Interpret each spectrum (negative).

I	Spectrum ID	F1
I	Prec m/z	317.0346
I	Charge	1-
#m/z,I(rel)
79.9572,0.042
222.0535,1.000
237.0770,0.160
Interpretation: Ion C12H13O8S-, likely [M-H]- of C12H14O8S; structure open. Likely class: Organic sulfuric acids and derivatives. Estimated probability 1.00. Energy setting: 40.
Possible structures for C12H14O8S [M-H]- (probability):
COc1c(O)cc(CC2CCC(=O)O2)cc1OS(=O)(=O)O (in silico) (0.06)
COc1cc(CC2CCC(=O)O2)cc(OS(=O)(=O)O)c1O (in silico) (0.05)
none of these (0.89)
Peak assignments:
222.0535 C11H10O5-•
237.0770 C12H13O5- (loss of SO3)

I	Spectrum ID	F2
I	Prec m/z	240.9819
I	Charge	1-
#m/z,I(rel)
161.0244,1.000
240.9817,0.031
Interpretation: Ion C9H5O6S-, likely [M-H]- of C9H6O6S; structure open. Estimated probability 0.91. Energy setting: 25.
Possible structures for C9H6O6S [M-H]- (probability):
Umbelliferone sulfate, O=c1ccc2ccc(OS(=O)(=O)O)cc2o1 (0.22)
none of these (0.78)
Peak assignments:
161.0244 C9H5O3- (loss of SO3)
240.9817 precursor

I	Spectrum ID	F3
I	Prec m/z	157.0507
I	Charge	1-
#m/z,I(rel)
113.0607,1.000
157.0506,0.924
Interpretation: Ion C7H9O4-, likely [M-H]- of C7H10O4; structure open. Estimated probability 0.94. Energy setting: 10.
Possible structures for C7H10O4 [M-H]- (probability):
1,3-dimethylcyclopropane-1,2-dicarboxylic acid, CC1C(C(=O)O)C1(C)C(=O)O (0.10)
3-methylhex-3-enedioic acid, CC(=CCC(=O)O)CC(=O)O (0.05)
2,2-dimethylcyclopropane-1,1-dicarboxylic acid, CC1(C)CC1(C(=O)O)C(=O)O (0.03)
none of these (0.82)
Peak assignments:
113.0607 C6H9O2- (loss of CO2)
157.0506 precursor

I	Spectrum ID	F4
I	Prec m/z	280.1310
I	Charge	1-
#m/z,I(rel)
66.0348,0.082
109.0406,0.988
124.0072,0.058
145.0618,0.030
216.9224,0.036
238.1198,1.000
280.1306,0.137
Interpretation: Composition C13H18N3O4-; not identified further. Estimated probability 0.92. Energy setting: 30.
Possible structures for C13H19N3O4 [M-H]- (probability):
CC(=O)NC(CCCCNC(=O)c1ccc[nH]1)C(=O)O (in silico) (0.10)
none of these (0.90)
Peak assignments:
66.0348 C4H4N-
109.0406 C5H5N2O- (loss of C8H13NO3)
238.1198 C11H16N3O3- (loss of C2H2O)
280.1306 precursor

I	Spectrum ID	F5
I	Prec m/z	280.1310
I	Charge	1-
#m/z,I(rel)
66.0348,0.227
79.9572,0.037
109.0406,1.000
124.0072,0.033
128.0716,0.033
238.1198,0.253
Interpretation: Composition C13H18N3O4-; not identified further. Estimated probability 0.92. Energy setting: 40.
Possible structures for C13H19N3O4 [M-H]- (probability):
CC(=O)NC(CCCCNC(=O)c1ccc[nH]1)C(=O)O (in silico) (0.10)
none of these (0.90)
Peak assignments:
66.0348 C4H4N-
109.0406 C5H5N2O- (loss of C8H13NO3)
238.1198 C11H16N3O3- (loss of C2H2O)

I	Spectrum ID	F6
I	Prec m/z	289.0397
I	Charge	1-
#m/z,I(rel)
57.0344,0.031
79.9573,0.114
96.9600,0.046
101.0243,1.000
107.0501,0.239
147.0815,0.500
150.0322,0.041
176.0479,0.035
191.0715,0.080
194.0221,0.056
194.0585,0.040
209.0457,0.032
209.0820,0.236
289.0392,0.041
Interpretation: Ion C11H13O7S-, likely [M-H]- of C11H14O7S; structure open. Estimated probability 0.99. Energy setting: 40.
Possible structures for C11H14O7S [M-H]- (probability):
4-Hydroxy-5-(4'-hydroxyphenyl)-valeric acid-4'-O-sulphate, O=C(O)CCC(O)Cc1ccc(OS(=O)(=O)O)cc1 (0.10)
4-Hydroxy-5-(3'-hydroxyphenyl)-valeric acid-3'-O-sulphate, O=C(O)CCC(O)Cc1cccc(OS(=O)(=O)O)c1 (0.05)
none of these (0.85)
Peak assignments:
96.9600 HO4S- (loss of C11H12O3)
101.0243 C4H5O3- (loss of C7H8O4S)
107.0501 C7H7O- (loss of C4H6O6S)
147.0815 C10H11O- (loss of CH2O6S)
191.0715 C11H11O3- (loss of H2O4S)
209.0820 C11H13O4- (loss of SO3)
289.0392 precursor

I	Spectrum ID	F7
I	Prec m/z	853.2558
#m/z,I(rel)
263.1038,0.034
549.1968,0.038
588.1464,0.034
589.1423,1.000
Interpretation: No confident match or formula. Energy setting: 10.

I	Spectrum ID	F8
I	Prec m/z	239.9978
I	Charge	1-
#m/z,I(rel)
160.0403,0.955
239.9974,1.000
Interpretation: Ion C9H6NO5S-, likely [M-H]- of C9H7NO5S; structure open. Estimated probability 0.92. Energy setting: 15.
Peak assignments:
160.0403 C9H6NO2- (loss of SO3)
239.9974 precursor

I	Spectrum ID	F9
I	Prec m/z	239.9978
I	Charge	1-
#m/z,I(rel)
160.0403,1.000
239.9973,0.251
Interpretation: Ion C9H6NO5S-, likely [M-H]- of C9H7NO5S; structure open. Estimated probability 0.92. Energy setting: 20.
Peak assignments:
160.0403 C9H6NO2- (loss of SO3)
239.9973 precursor

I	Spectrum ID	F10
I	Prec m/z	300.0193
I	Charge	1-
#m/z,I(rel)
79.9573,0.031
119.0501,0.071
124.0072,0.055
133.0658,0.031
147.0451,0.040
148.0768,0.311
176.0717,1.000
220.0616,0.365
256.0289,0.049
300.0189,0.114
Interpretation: Composition C11H10NO7S-; not identified further. Likely class: Carboxylic acids and derivatives. Estimated probability 0.99. Energy setting: 30.
Peak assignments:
119.0501 C8H7O- (loss of C3H3NO6S)
147.0451 C9H7O2- (loss of C2H3NO5S)
148.0768 C9H10NO- (loss of C2O6S)
176.0717 C10H10NO2- (loss of CO5S)
220.0616 C11H10NO4- (loss of SO3)
256.0289 C10H10NO5S- (loss of CO2)
300.0189 precursor

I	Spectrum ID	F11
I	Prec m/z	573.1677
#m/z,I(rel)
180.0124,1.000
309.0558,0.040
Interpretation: No confident match or formula. Energy setting: 25.

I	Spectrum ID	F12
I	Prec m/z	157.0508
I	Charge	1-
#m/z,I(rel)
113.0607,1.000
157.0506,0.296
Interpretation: Ion C7H9O4-, likely [M-H]- of C7H10O4; structure open. Estimated probability 0.94. Energy setting: 15.
Possible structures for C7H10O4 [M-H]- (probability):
1,3-dimethylcyclopropane-1,2-dicarboxylic acid, CC1C(C(=O)O)C1(C)C(=O)O (0.10)
3-methylhex-3-enedioic acid, CC(=CCC(=O)O)CC(=O)O (0.05)
2,2-dimethylcyclopropane-1,1-dicarboxylic acid, CC1(C)CC1(C(=O)O)C(=O)O (0.03)
none of these (0.82)
Peak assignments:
113.0607 C6H9O2- (loss of CO2)
157.0506 precursor

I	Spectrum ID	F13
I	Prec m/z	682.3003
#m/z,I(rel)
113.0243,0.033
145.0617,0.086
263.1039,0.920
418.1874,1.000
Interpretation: No confident match or formula. Energy setting: 20.

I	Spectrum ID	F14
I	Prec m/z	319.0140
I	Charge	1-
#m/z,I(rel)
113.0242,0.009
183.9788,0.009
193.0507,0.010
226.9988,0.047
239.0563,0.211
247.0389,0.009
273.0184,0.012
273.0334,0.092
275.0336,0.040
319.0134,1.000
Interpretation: Ion C11H11O9S-, likely [M-H]- of C11H12O9S; structure open. Estimated probability 0.97. Energy setting: 15.
Peak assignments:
113.0242 C5H5O3-
193.0507 C10H9O4- (loss of CH2O5S)
239.0563 C11H11O6- (loss of SO3)
319.0134 precursor

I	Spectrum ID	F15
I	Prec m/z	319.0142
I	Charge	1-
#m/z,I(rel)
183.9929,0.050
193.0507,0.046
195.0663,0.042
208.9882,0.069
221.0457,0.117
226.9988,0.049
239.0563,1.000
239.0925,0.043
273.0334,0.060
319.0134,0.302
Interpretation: Ion C11H11O9S-, likely [M-H]- of C11H12O9S; structure open. Estimated probability 0.97. Energy setting: 25.
Peak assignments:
193.0507 C10H9O4- (loss of CH2O5S)
195.0663 C10H11O4- (loss of CO5S)
221.0457 C11H9O5- (loss of H2O4S)
239.0563 C11H11O6- (loss of SO3)
319.0134 precursor

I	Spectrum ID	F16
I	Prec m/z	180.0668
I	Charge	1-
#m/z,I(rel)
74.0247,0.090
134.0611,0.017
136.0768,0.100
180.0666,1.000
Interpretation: Composition C9H10NO3-; not identified further. Estimated probability 1.00. Energy setting: 10.
Peak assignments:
74.0247 C2H4NO2- (loss of C7H6O)
134.0611 C8H8NO- (loss of CH2O2)
136.0768 C8H10NO- (loss of CO2)
180.0666 precursor

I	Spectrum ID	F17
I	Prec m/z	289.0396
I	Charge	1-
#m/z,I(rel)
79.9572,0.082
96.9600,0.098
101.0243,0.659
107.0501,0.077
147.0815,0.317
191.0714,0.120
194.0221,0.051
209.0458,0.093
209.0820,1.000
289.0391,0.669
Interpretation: Ion C11H13O7S-, likely [M-H]- of C11H14O7S; structure open. Estimated probability 1.00. Energy setting: 30.
Possible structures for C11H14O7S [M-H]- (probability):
4-Hydroxy-5-(4'-hydroxyphenyl)-valeric acid-4'-O-sulphate, O=C(O)CCC(O)Cc1ccc(OS(=O)(=O)O)cc1 (0.11)
4-Hydroxy-5-(3'-hydroxyphenyl)-valeric acid-3'-O-sulphate, O=C(O)CCC(O)Cc1cccc(OS(=O)(=O)O)c1 (0.05)
none of these (0.84)
Peak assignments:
96.9600 HO4S- (loss of C11H12O3)
101.0243 C4H5O3- (loss of C7H8O4S)
107.0501 C7H7O- (loss of C4H6O6S)
147.0815 C10H11O- (loss of CH2O6S)
191.0714 C11H11O3- (loss of H2O4S)
209.0458 C10H9O5- (loss of CH4O2S)
209.0820 C11H13O4- (loss of SO3)
289.0391 precursor

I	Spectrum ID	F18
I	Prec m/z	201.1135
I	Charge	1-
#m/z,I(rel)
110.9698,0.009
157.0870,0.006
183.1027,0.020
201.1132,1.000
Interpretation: Composition C10H17O4-; not identified further. Estimated probability 0.99. Energy setting: 10.
Peak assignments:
157.0870 C8H13O3- (loss of C2H4O)
183.1027 C10H15O3- (loss of H2O)
201.1132 precursor

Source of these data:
Study organism: Homo sapiens
Title: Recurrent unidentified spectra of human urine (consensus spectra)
